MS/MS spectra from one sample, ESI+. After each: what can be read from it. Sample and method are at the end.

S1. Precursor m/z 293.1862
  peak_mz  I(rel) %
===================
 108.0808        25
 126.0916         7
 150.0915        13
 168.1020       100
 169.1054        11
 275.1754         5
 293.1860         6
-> Ion formula C16H25N2O3+; adduct and structure open. tR 3.5 min.
Peak assignments: 293.1860 C16H25N2O3+ precursor; 275.1754 C16H23N2O2+; 168.1020 C9H14NO2+; 150.0915 C9H12NO+; 126.0916 C7H12NO+; 108.0808 C7H10N+

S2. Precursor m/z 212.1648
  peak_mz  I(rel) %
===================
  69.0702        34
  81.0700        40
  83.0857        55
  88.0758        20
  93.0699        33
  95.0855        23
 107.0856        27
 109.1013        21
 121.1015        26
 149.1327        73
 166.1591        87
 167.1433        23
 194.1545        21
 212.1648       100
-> Level 3: related to the [M+H-H2O]+ ion of Dodecanedioic acid, O=C(O)CCCCCCCCCCC(=O)O, with +HN -O (-0.9840 Da). That gives C12H22NO2+. The scaffold is a hypothesis. tR 3.5 min.
Peak assignments: 212.1648 C12H22NO2+ precursor; 167.1433 C11H19O+; 166.1591 C11H20N+; 149.1327 C11H17+; 121.1015 C9H13+; 109.1013 C8H13+; 107.0856 C8H11+; 95.0855 C7H11+; 93.0699 C7H9+; 88.0758 C4H10NO+; 83.0857 C6H11+; 81.0700 C6H9+; 69.0702 C5H9+

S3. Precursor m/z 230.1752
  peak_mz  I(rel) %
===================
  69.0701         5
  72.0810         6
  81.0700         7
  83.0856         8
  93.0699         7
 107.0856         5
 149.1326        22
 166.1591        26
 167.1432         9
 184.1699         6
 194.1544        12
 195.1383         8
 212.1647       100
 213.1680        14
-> Likely formula C12H23NO3 ([M+H]+, ion C12H24NO3+). Class: Fatty Acyls. tR 3.5 min.
Peak assignments: 212.1647 C12H22NO2+; 195.1383 C12H19O2+; 194.1544 C12H20NO+; 184.1699 C11H22NO+; 167.1432 C11H19O+; 166.1591 C11H20N+; 149.1326 C11H17+; 107.0856 C8H11+; 93.0699 C7H9+; 83.0856 C6H11+; 81.0700 C6H9+; 72.0810 C4H10N+; 69.0701 C5H9+
Ranked candidates for C12H23NO3 [M+H]+: 12-amino-12-oxododecanoic acid, NC(=O)CCCCCCCCCCC(=O)O (in silico): 21%; other: 79%

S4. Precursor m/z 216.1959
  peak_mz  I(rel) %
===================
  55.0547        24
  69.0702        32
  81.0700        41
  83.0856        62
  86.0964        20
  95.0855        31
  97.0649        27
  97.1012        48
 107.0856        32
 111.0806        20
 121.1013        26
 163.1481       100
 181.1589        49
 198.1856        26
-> Ion formula C12H26NO2+; adduct and structure open. Class: Fatty Acyls. tR 3.6 min.
Peak assignments: 198.1856 C12H24NO+; 181.1589 C12H21O+; 163.1481 C12H19+; 121.1013 C9H13+; 111.0806 C7H11O+; 107.0856 C8H11+; 97.1012 C7H13+; 97.0649 C6H9O+; 95.0855 C7H11+; 86.0964 C5H12N+; 83.0856 C6H11+; 81.0700 C6H9+; 69.0702 C5H9+; 55.0547 C4H7+

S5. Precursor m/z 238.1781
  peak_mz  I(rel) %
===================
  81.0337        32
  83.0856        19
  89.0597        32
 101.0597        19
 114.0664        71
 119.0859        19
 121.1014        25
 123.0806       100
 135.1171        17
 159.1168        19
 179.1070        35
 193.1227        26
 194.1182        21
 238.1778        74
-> Ion formula C12H25NNaO2+; adduct and structure open. This ion alone may not settle the call. tR 3.6 min.
Peak assignments: 238.1778 C12H25NNaO2+ precursor; 135.1171 C10H15+; 123.0806 C8H11O+; 121.1014 C9H13+; 119.0859 C9H11+; 101.0597 C5H9O2+; 83.0856 C6H11+; 81.0337 C5H5O+

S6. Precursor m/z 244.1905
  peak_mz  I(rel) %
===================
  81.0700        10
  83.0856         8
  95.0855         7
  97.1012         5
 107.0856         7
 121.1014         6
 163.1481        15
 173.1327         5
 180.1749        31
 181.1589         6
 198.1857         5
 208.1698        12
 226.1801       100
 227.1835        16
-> Likely formula C13H25NO3 ([M+H]+, ion C13H26NO3+). Class: Fatty Acyls. tR 3.8 min.
Peak assignments: 226.1801 C13H24NO2+; 208.1698 C13H22NO+; 198.1857 C12H24NO+; 181.1589 C12H21O+; 180.1749 C12H22N+; 173.1327 C13H17+; 163.1481 C12H19+; 121.1014 C9H13+; 107.0856 C8H11+; 97.1012 C7H13+; 95.0855 C7H11+; 83.0856 C6H11+; 81.0700 C6H9+
Ranked candidates for C13H25NO3 [M+H]+: 13-amino-13-oxotridecanoic acid, NC(=O)CCCCCCCCCCCC(=O)O (in silico): 21%; other: 79%

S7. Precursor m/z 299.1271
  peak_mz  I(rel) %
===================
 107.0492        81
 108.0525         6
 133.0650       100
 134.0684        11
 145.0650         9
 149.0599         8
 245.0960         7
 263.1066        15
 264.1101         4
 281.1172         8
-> Enterolactone, C18H18O4, [M+H]+, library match (level 2). SMILES O=C1OCC(Cc2cccc(O)c2)C1Cc1cccc(O)c1. Class: Furanoid lignans. tR 3.8 min.
Peak assignments: 281.1172 C18H17O3+; 263.1066 C18H15O2+; 245.0960 C18H13O+; 149.0599 C9H9O2+; 145.0650 C10H9O+; 133.0650 C9H9O+; 107.0492 C7H7O+ (piece *Cc1cccc(O)c1)

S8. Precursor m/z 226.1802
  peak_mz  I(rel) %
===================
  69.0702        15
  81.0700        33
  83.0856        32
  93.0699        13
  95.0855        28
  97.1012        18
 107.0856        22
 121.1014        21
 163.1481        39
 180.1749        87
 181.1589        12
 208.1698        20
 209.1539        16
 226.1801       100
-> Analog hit: FA 13:1;O2 | [M+H-H2O]+ | delta -0.9840 | +HN -O. That gives C13H24NO2+. Most simply O replaced by NH (such as acid to amide), position undetermined. Treat the relationship as a lead only. May be an in-source fragment of S6. tR 3.8 min.
Peak assignments: 226.1801 C13H24NO2+ precursor; 181.1589 C12H21O+; 180.1749 C12H22N+; 163.1481 C12H19+; 121.1014 C9H13+; 107.0856 C8H11+; 97.1012 C7H13+; 95.0855 C7H11+; 93.0699 C7H9+; 83.0856 C6H11+; 81.0700 C6H9+; 69.0702 C5H9+

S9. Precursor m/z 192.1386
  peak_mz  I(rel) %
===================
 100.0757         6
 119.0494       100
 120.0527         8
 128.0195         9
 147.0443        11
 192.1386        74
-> Ion formula C12H18NO+; adduct and structure open. Class: Benzene and substituted derivatives. tR 4.0 min.
Peak assignments: 192.1386 C12H18NO+ precursor; 119.0494 C8H7O+; 100.0757 C5H10NO+

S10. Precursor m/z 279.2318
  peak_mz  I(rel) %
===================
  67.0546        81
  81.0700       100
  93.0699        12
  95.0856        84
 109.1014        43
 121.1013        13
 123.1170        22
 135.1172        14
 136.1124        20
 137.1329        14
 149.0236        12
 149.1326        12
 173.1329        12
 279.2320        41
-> Ion formula C18H31O2+; adduct and structure open. Class: Fatty Acyls. tR 4.0 min.
Peak assignments: 279.2320 C18H31O2+ precursor; 149.1326 C11H17+; 137.1329 C10H17+; 135.1172 C10H15+; 123.1170 C9H15+; 121.1013 C9H13+; 109.1014 C8H13+; 95.0856 C7H11+; 93.0699 C7H9+; 81.0700 C6H9+; 67.0546 C5H7+

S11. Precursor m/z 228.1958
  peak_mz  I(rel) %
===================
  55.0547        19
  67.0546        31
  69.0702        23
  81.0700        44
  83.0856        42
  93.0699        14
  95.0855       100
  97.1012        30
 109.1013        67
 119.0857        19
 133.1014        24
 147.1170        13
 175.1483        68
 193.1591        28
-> Ion formula C13H26NO2+; adduct and structure open. Class: Fatty Acyls. tR 4.2 min.
Peak assignments: 193.1591 C13H21O+; 175.1483 C13H19+; 147.1170 C11H15+; 133.1014 C10H13+; 119.0857 C9H11+; 109.1013 C8H13+; 97.1012 C7H13+; 95.0855 C7H11+; 93.0699 C7H9+; 83.0856 C6H11+; 81.0700 C6H9+; 69.0702 C5H9+; 67.0546 C5H7+; 55.0547 C4H7+

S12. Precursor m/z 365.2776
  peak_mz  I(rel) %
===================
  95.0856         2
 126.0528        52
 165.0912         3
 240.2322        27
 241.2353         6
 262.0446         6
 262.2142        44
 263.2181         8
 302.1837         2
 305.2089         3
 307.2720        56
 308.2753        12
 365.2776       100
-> [M+Na]+ of C19H38N2O3: Lauramidopropyl betaine, CCCCCCCCCCCC(=O)NCCC[N+](C)(C)CC(=O)[O-], or an isomer much like it. Class: Carboxylic acids and derivatives. tR 4.2 min.
Peak assignments: 365.2776 C19H38N2NaO3+ precursor; 307.2720 C17H36N2NaO+; 305.2089 C17H30NaO3+; 262.2142 C15H29NNaO+; 240.2322 C15H30NO+; 165.0912 C10H13O2+; 126.0528 C4H9NNaO2+; 95.0856 C7H11+
Ranked candidates for C19H38N2O3 [M+Na]+: Lauramidopropyl betaine, CCCCCCCCCCCC(=O)NCCC[N+](C)(C)CC(=O)[O-]: 91%; other: 9%
